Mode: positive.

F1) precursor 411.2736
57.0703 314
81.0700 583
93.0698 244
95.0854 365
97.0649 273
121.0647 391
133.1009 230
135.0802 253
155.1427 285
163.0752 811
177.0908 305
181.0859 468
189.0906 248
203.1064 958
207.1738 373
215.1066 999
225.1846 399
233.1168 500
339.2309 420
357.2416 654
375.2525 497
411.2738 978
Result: Ion formula probably C23H39O6+. (p = 0.70). Retention time: 4.2 min.
Peaks:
- 411.2738 = C23H39O6+ (precursor)
- 375.2525 = C23H35O4+ (loss of 2 H2O)
- 357.2416 = C23H33O3+ (loss of 3 H2O)
- 339.2309 = C23H31O2+ (loss of H8O4)
- 225.1846 = C14H25O2+ (loss of C9H14O4)
- 215.1066 = C14H15O2+ (loss of C9H24O4)
- 207.1738 = C14H23O+
- 203.1064 = C13H15O2+
- 189.0906 = C12H13O2+
- 181.0859 = C10H13O3+
- 177.0908 = C11H13O2+
- 163.0752 = C10H11O2+
- 155.1427 = C10H19O+
- 135.0802 = C9H11O+
- 121.0647 = C8H9O+
- 97.0649 = C6H9O+
- 95.0854 = C7H11+
- 93.0698 = C7H9+
- 81.0700 = C6H9+
- 57.0703 = C4H9+

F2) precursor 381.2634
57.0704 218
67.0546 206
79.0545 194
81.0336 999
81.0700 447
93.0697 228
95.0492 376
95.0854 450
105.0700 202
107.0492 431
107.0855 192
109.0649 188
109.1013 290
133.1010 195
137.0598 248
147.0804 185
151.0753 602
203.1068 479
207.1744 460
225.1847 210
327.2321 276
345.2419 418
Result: The ion is C22H37O5+. (p = 0.96). Retention time: 4.2 min.
Peaks:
- 345.2419 = C22H33O3+ (loss of 2 H2O)
- 327.2321 = C22H31O2+ (loss of 3 H2O)
- 225.1847 = C14H25O2+ (loss of C8H12O3)
- 207.1744 = C14H23O+ (loss of C8H14O4)
- 203.1068 = C13H15O2+ (loss of C9H22O3)
- 151.0753 = C9H11O2+
- 147.0804 = C10H11O+
- 137.0598 = C8H9O2+
- 109.1013 = C8H13+
- 109.0649 = C7H9O+
- 107.0855 = C8H11+
- 107.0492 = C7H7O+
- 105.0700 = C8H9+
- 95.0854 = C7H11+
- 95.0492 = C6H7O+
- 93.0697 = C7H9+
- 81.0700 = C6H9+
- 81.0336 = C5H5O+
- 79.0545 = C6H7+
- 67.0546 = C5H7+
- 57.0704 = C4H9+

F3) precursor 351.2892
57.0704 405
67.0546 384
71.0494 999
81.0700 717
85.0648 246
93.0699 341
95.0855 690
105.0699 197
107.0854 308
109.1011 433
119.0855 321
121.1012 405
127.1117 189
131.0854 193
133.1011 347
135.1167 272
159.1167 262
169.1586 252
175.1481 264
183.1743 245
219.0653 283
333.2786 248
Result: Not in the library, but it fragments like FA 20:3 offset by +44.0262 = +C2H4O. (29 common, 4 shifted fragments) So [M+H]+ of C22H38O3. The scaffold is a hypothesis. Retention time: 4.3 min.
Peaks:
- 333.2786 = C22H37O2+ (loss of H2O)
- 175.1481 = C13H19+ (loss of C9H20O3)
- 159.1167 = C12H15+ (loss of C10H24O3)
- 127.1117 = C8H15O+
- 119.0855 = C9H11+
- 109.1011 = C8H13+
- 107.0854 = C8H11+
- 105.0699 = C8H9+
- 95.0855 = C7H11+
- 93.0699 = C7H9+
- 85.0648 = C5H9O+
- 81.0700 = C6H9+
- 67.0546 = C5H7+
- 57.0704 = C4H9+

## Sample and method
Source given for the study: environmental samples
Instrument: Q Exactive
Study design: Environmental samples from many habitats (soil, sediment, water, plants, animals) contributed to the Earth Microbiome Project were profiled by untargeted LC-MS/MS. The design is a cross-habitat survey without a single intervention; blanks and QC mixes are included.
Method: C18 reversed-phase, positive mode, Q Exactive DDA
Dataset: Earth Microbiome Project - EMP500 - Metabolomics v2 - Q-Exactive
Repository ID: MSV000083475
